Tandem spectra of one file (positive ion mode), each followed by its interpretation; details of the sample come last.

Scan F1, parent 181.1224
57.0702, 4 (C4H9+ (C7H8O2 lost))
81.0700, 5 (C6H9+ (C5H8O2 lost))
83.0856, 4 (C6H11+ (C5H6O2 lost))
93.0700, 9 (C7H9+ (C4H8O2 lost))
95.0492, 4 (C6H7O+ (C5H10O lost))
95.0858, 6 (C7H11+ (C4H6O2 lost))
97.0286, 5 (C5H5O2+ (C6H12 lost))
97.0650, 4 (C6H9O+ (C5H8O lost))
99.0441, 4 (C5H7O2+ (C6H10 lost))
105.0335, 4
107.0857, 15 (C8H11+ (C3H6O2 lost))
111.0806, 4 (C7H11O+ (C4H6O lost))
121.0649, 9 (C8H9O+ (C3H8O lost))
121.1014, 19
123.0806, 40 (C8H11O+ (C3H6O lost))
123.1169, 10 (C9H15+ (C2H2O2 lost))
125.0599, 4 (C7H9O2+ (C4H8 lost))
135.0806, 18 (C9H11O+ (C2H6O lost))
135.1170, 17 (C10H15+ (CH2O2 lost))
139.0755, 6 (C8H11O2+ (C3H6 lost))
145.1013, 4 (C11H13+ (2 H2O lost))
153.0912, 7 (C9H13O2+ (C2H4 lost))
163.0185, 5
163.0756, 17
163.1118, 14 (C11H15O+ (H2O lost))
163.1483, 19
164.1364, 4
181.1225, 100 (precursor)
Annotation?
Composition C11H17O2+; not identified further. Confidence 1.00. RT 9.6 min.
Chance of each structure for C11H16O2 [M+H]+: Dihydroactinidiolide, CC1(C)CCCC2(C)OC(=O)C=C12 (9%); CC1=C(C)C2(C)CC(=O)OC2(C)C1 (4%); other (87%)

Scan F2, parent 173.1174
57.0702, 11 (C4H9+ (C5H8O3 lost))
67.0544, 49 (C5H7+ (C4H10O3 lost))
69.0700, 15 (C5H9+ (C4H8O3 lost))
71.0493, 29 (C4H7O+ (C5H10O2 lost))
81.0700, 18 (C6H9+ (C3H8O3 lost))
85.0649, 40 (C5H9O+ (C4H8O2 lost))
89.0599, 10 (C4H9O2+ (C5H8O lost))
93.0699, 10 (C7H9+ (C2H8O3 lost))
95.0492, 28 (C6H7O+ (C3H10O2 lost))
95.0856, 73 (C7H11+ (C2H6O3 lost))
97.0648, 12 (C6H9O+ (C3H8O2 lost))
99.0442, 11 (C5H7O2+ (C4H10O lost))
109.0649, 11 (C7H9O+ (C2H8O2 lost))
109.1013, 100 (C8H13+ (CH2O2 + H2O lost))
111.0442, 10 (C6H7O2+ (C3H10O lost))
113.0598, 70 (C6H9O2+ (C3H8O lost))
113.0961, 13 (C7H13O+ (C2H4O2 lost))
117.0911, 27 (C6H13O2+ (C3H4O lost))
123.0443, 20
127.0755, 41 (C7H11O2+ (C2H6O lost))
127.1118, 20 (C8H15O+ (CH2O2 lost))
129.0549, 10 (C6H9O3+ (C3H8 lost))
137.0963, 29 (C9H13O+ (2 H2O lost))
149.9617, 29
155.0704, 36
155.1068, 36 (C9H15O2+ (H2O lost))
167.9723, 25
173.1173, 13 (precursor)
What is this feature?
Ion C9H17O3+, likely [M+H]+ of C9H16O3; structure open. Confidence 0.97. RT 9.7 min.

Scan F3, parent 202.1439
57.0701, 3
71.0857, 3
78.0534, 2
88.0394, 100 (C3H6NO2+ (C7H14O lost))
95.0856, 5 (C7H11+ (C3H9NO3 lost))
97.1013, 3
99.0805, 5 (C6H11O+ (C4H9NO2 lost))
101.0598, 3
102.0630, 5
115.1119, 9 (C7H15O+ (C3H5NO2 lost))
121.1012, 4
139.1116, 4 (C9H15O+ (CH5NO2 lost))
142.1230, 11 (C8H16NO+ (C2H4O2 lost))
149.0590, 3
156.1019, 3
161.9729, 4
167.0707, 3
167.1068, 15 (C10H15O2+ (H2O + NH3 lost))
167.1433, 5
181.1038, 3
184.1338, 4
184.1700, 7
185.0810, 6
185.0896, 4
185.1176, 7 (C10H17O3+ (NH3 lost))
198.2418, 2
202.1435, 5 (precursor)
Best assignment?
Ion C10H20NO3+, likely [M+H]+ of C10H19NO3; structure open. Confidence 0.97. RT 9.6 min.
Chance of each structure for C10H19NO3 [M+H]+: 3-amino-5-oxodecanoic acid, CCCCCC(=O)CC(N)CC(=O)O (32%); other (68%)

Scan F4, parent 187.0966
67.0545, 30 (C5H7+ (C4H8O4 lost))
81.0700, 30 (C6H9+ (C3H6O4 lost))
85.0648, 12 (C5H9O+ (C4H6O3 lost))
93.0700, 9 (C7H9+ (C2H6O4 lost))
95.0857, 26 (C7H11+ (C2H4O4 lost))
99.0806, 12 (C6H11O+ (C3H4O3 lost))
101.0597, 8 (C5H9O2+ (C4H6O2 lost))
105.0338, 13 (C7H5O+ (C2H10O3 lost))
107.0856, 10 (C8H11+ (CH4O4 lost))
109.0649, 30 (C7H9O+ (C2H6O3 lost))
109.1013, 100 (C8H13+ (CH2O4 lost))
111.0803, 8 (C7H11O+ (C2H4O3 lost))
113.0598, 10 (C6H9O2+ (C3H6O2 lost))
119.0857, 11
123.0806, 42 (C8H11O+ (CH2O2 + H2O lost))
123.1169, 23
127.0391, 10 (C6H7O3+ (C3H8O lost))
127.0756, 32 (C7H11O2+ (C2H4O2 lost))
141.0913, 21 (C8H13O2+ (CH2O2 lost))
141.1275, 9
151.0758, 23 (C9H11O2+ (2 H2O lost))
151.1121, 11
155.0340, 8
155.1069, 10
169.0860, 23 (C9H13O3+ (H2O lost))
169.1227, 8
173.1174, 44
187.0971, 14 (precursor)
What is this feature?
Ion C9H15O4+, likely [M+H]+ of C9H14O4; structure open. Confidence 0.94. RT 9.5 min.

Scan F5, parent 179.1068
59.0494, 21 (C3H7O+ (C8H8O lost))
73.0285, 7 (C3H5O2+ (C8H10 lost))
81.0700, 8 (C6H9+ (C5H6O2 lost))
91.0543, 6 (C7H7+ (C4H8O2 lost))
95.0858, 9 (C7H11+ (C4H4O2 lost))
105.0337, 16 (C7H5O+ (C4H10O lost))
105.0700, 8 (C8H9+ (C3H6O2 lost))
107.0858, 9 (C8H11+ (C3H4O2 lost))
109.1014, 7 (C8H13+ (C3H2O2 lost))
118.9547, 5
119.0857, 34 (C9H11+ (C2H4O2 lost))
121.0650, 9 (C8H9O+ (C3H6O lost))
123.0442, 6 (C7H7O2+ (C4H8 lost))
123.0804, 6 (C8H11O+ (C3H4O lost))
123.1170, 6 (C9H15+ (C2O2 lost))
133.0289, 6
133.0650, 6 (C9H9O+ (C2H6O lost))
133.1014, 16 (C10H13+ (CH2O2 lost))
135.1170, 6 (C10H15+ (CO2 lost))
137.0600, 9 (C8H9O2+ (C3H6 lost))
137.0964, 5 (C9H13O+ (C2H2O lost))
151.0183, 10
151.0759, 5 (C9H11O2+ (C2H4 lost))
151.1121, 7 (C10H15O+ (CO lost))
161.0600, 10
161.0963, 42 (C11H13O+ (H2O lost))
161.1326, 9
179.1069, 100 (precursor)
Which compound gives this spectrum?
Composition C11H15O2+; not identified further. Confidence 1.00. RT 9.7 min.

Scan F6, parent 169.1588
57.0338, 3
67.0544, 6 (C5H7+ (C6H14O lost))
69.0701, 6 (C5H9+ (C6H12O lost))
71.0493, 4 (C4H7O+ (C7H14 lost))
81.0700, 26 (C6H9+ (C5H12O lost))
83.0856, 3
85.0649, 4
91.0543, 4
93.0700, 26
95.0492, 4
95.0856, 28 (C7H11+ (C4H10O lost))
99.0441, 3
105.0700, 8
107.0856, 100 (C8H11+ (C3H10O lost))
109.0285, 4
109.0649, 32
109.1013, 37 (C8H13+ (C3H8O lost))
111.0442, 6
111.0806, 6 (C7H11O+ (C4H10 lost))
123.0806, 28
123.1169, 46 (C9H15+ (C2H6O lost))
127.0755, 3
133.1013, 23
141.0913, 5
151.0756, 13
151.1119, 56
151.1480, 5 (C11H19+ (H2O lost))
169.1589, 5 (precursor)
Best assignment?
Ion C11H21O+, likely [M+H]+ of C11H20O; structure open. Confidence 0.90. RT 9.6 min.

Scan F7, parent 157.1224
55.0182, 5 (C3H3O+ (C6H14O lost))
55.0546, 27 (C4H7+ (C5H10O2 lost))
57.0338, 7 (C3H5O+ (C6H12O lost))
57.0702, 10 (C4H9+ (C5H8O2 lost))
67.0544, 11 (C5H7+ (C4H10O2 lost))
69.0700, 100 (C5H9+ (C4H8O2 lost))
71.0493, 8 (C4H7O+ (C5H10O lost))
79.0543, 14 (C6H7+ (C3H10O2 lost))
81.0700, 34 (C6H9+ (C3H8O2 lost))
83.0128, 5
83.0492, 14 (C5H7O+ (C4H10O lost))
83.0856, 33 (C6H11+ (C3H6O2 lost))
93.0700, 43 (C7H9+ (C2H8O2 lost))
95.0856, 32 (C7H11+ (C2H6O2 lost))
97.0649, 46 (C6H9O+ (C3H8O lost))
97.1013, 62 (C7H13+ (C2H4O2 lost))
99.0805, 6 (C6H11O+ (C3H6O lost))
111.0442, 7
111.0806, 42 (C7H11O+ (C2H6O lost))
111.1170, 42 (C8H15+ (CH2O2 lost))
115.0756, 5 (C6H11O2+ (C3H6 lost))
121.0650, 6
121.1013, 54
129.0911, 6 (C7H13O2+ (C2H4 lost))
139.0756, 60
139.1119, 88 (C9H15O+ (H2O lost))
142.9783, 7
157.1225, 31 (precursor)
Which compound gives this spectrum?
Ion C9H17O2+, likely [M+H]+ of C9H16O2; structure open. Likely class: Lactones. Confidence 0.94. RT 9.6 min.
Chance of each structure for C9H16O2 [M+H]+: Hept-trans-2-en-1-yl acetate, CCCCC=CCOC(C)=O (3%); hex-2-en-1-yl propanoate, CCCC=CCOC(=O)CC (3%); Delta-nonalactone, CCCCC1CCCC(=O)O1 (3%); Allyl hexanoate, C=CCOC(=O)CCCCC (3%); other (88%)

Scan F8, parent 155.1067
55.0546, 4 (C4H7+ (C5H8O2 lost))
57.0338, 8 (C3H5O+ (C6H10O lost))
57.0702, 4 (C4H9+ (C5H6O2 lost))
67.0545, 36 (C5H7+ (C4H8O2 lost))
69.0701, 8 (C5H9+ (C4H6O2 lost))
71.0493, 9 (C4H7O+ (C5H8O lost))
79.0544, 3
81.0337, 4
81.0700, 38 (C6H9+ (C3H6O2 lost))
85.0649, 8 (C5H9O+ (C4H6O lost))
91.0543, 6 (C7H7+ (C2H8O2 lost))
93.0701, 15 (C7H9+ (C2H6O2 lost))
95.0493, 15 (C6H7O+ (C3H8O lost))
95.0857, 67 (C7H11+ (C2H4O2 lost))
97.0650, 8 (C6H9O+ (C3H6O lost))
99.0442, 7 (C5H7O2+ (C4H8 lost))
99.0806, 4 (C6H11O+ (C3H4O lost))
109.0650, 11 (C7H9O+ (C2H6O lost))
109.1014, 100 (C8H13+ (CH2O2 lost))
111.0806, 6 (C7H11O+ (C2H4O lost))
113.0598, 4 (C6H9O2+ (C3H6 lost))
119.0858, 15 (C9H11+ (2 H2O lost))
127.0756, 3
127.1120, 4
137.0600, 5
137.0964, 40 (C9H13O+ (H2O lost))
137.1328, 13
155.1069, 28 (precursor)
Annotation?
Composition C9H15O2+; not identified further. Confidence 1.00. RT 9.7 min.

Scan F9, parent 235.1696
57.0702, 5 (C4H9+ (C11H14O2 lost))
59.0495, 1 (C3H7O+ (C12H16O lost))
69.0700, 1 (C5H9+ (C10H14O2 lost))
79.0543, 1 (C6H7+ (C9H16O2 lost))
83.0857, 1 (C6H11+ (C9H12O2 lost))
95.0856, 2 (C7H11+ (C8H12O2 lost))
101.0599, 6 (C5H9O2+ (C10H14 lost))
107.0858, 1 (C8H11+ (C7H12O2 lost))
109.1013, 2 (C8H13+ (C7H10O2 lost))
119.0858, 1 (C9H11+ (C6H12O2 lost))
121.1012, 1
123.0441, 3 (C7H7O2+ (C8H16 lost))
147.1171, 1 (C11H15+ (C4H8O2 lost))
161.1327, 1 (C12H17+ (C3H6O2 lost))
173.0814, 1
175.1485, 2 (C13H19+ (C2H4O2 lost))
177.1644, 1 (C13H21+ (C2H2O2 lost))
179.1070, 15 (C11H15O2+ (C4H8 lost))
189.1638, 1 (C14H21+ (CH2O2 lost))
191.1797, 2 (C14H23+ (CO2 lost))
193.1229, 2 (C12H17O2+ (C3H6 lost))
200.1004, 1
217.0122, 2
217.0641, 1
217.1956, 8
218.1108, 1
219.1384, 1 (C14H19O2+ (CH4 lost))
235.1696, 100 (precursor)
What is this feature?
Ion C15H23O2+, likely [M+H]+ of C15H22O2; structure open. Confidence 0.96. RT 9.5 min.

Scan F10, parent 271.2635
54.0006, 4
57.0702, 16 (C4H9+)
69.0701, 13 (C5H9+)
69.0756, 4
71.0858, 12 (C5H11+)
77.0871, 5
83.0857, 6 (C6H11+ (C11H24O2 lost))
85.1013, 12 (C6H13+ (C11H22O2 lost))
89.0599, 7
89.1210, 5
95.0856, 5 (C7H11+ (C10H24O2 lost))
97.1012, 9 (C7H13+ (C10H22O2 lost))
103.0755, 19 (C5H11O2+ (C12H24 lost))
109.1013, 6 (C8H13+ (C9H22O2 lost))
112.9105, 5
117.0910, 10 (C6H13O2+ (C11H22 lost))
125.0964, 8 (C8H13O+ (C9H22O lost))
131.1068, 6 (C7H15O2+ (C10H20 lost))
147.0808, 12
153.9146, 5
203.0736, 5
218.8299, 10
229.2166, 43 (C14H29O2+ (C3H6 lost))
247.2272, 6
253.0321, 14
264.0963, 5
271.2635, 100 (precursor)
Best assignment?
Ion C17H35O2+, likely [M+H]+ of C17H34O2; structure open. Likely class: Fatty Acyls. Confidence 0.95. RT 9.5 min.

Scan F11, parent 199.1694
55.0546, 14 (C4H7+ (C8H16O2 lost))
57.0702, 9 (C4H9+ (C8H14O2 lost))
69.0701, 88 (C5H9+ (C7H14O2 lost))
71.0493, 7 (C4H7O+ (C8H16O lost))
81.0699, 7 (C6H9+ (C6H14O2 lost))
83.0856, 26 (C6H11+ (C6H12O2 lost))
93.0701, 10 (C7H9+ (C5H14O2 lost))
95.0493, 15 (C6H7O+ (C6H16O lost))
95.0856, 8 (C7H11+ (C5H12O2 lost))
97.0650, 19 (C6H9O+ (C6H14O lost))
97.1013, 13 (C7H13+ (C5H10O2 lost))
107.0857, 13 (C8H11+ (C4H12O2 lost))
111.0806, 19 (C7H11O+ (C5H12O lost))
111.1170, 100 (C8H15+ (C4H8O2 lost))
121.0649, 7
121.1013, 9
123.0806, 9
125.0963, 7 (C8H13O+ (C4H10O lost))
135.0807, 17
139.0757, 13
141.0549, 8
153.0912, 15
163.0756, 18
163.1485, 13 (C12H19+ (2 H2O lost))
181.0861, 46
181.1223, 9
181.1588, 7 (C12H21O+ (H2O lost))
199.1697, 9 (precursor)
Best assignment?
Composition C12H23O2+; not identified further. Confidence 1.00. RT 9.7 min.
Chance of each structure: 5-Dodecanolide, CCCCCCCC1CCCC(=O)O1 as [M+H]+ (11%); 12-Hydroxy lauric acid, O=C(O)CCCCCCCCCCCO as [M+H-H2O]+ (6%); other (83%)

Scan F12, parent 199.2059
55.0546, 12 (C4H7+ (C9H20O lost))
57.0702, 8 (C4H9+ (C9H18O lost))
69.0701, 90 (C5H9+ (C8H18O lost))
71.0493, 6 (C4H7O+ (C9H20 lost))
81.0699, 7 (C6H9+ (C7H18O lost))
83.0857, 23 (C6H11+ (C7H16O lost))
93.0701, 9
95.0494, 6
95.0857, 8 (C7H11+ (C6H16O lost))
97.0650, 15
97.1014, 13 (C7H13+ (C6H14O lost))
107.0857, 9
109.0651, 6
111.0806, 15
111.1170, 100 (C8H15+ (C5H12O lost))
121.1015, 11
123.0807, 8
125.0964, 7
135.0807, 13
139.0756, 8
141.0548, 7
153.0912, 8
163.0755, 10
163.1483, 14
167.0707, 6
181.0863, 23
181.1225, 8
181.1589, 8
What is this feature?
Ion C13H27O+, likely [M+H]+ of C13H26O; structure open. Confidence 0.95. RT 9.5 min.

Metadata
Source given for the study: environmental samples
Method: laboratory 24
Extract: PPL solid-phase extraction
Material: algae extract
Data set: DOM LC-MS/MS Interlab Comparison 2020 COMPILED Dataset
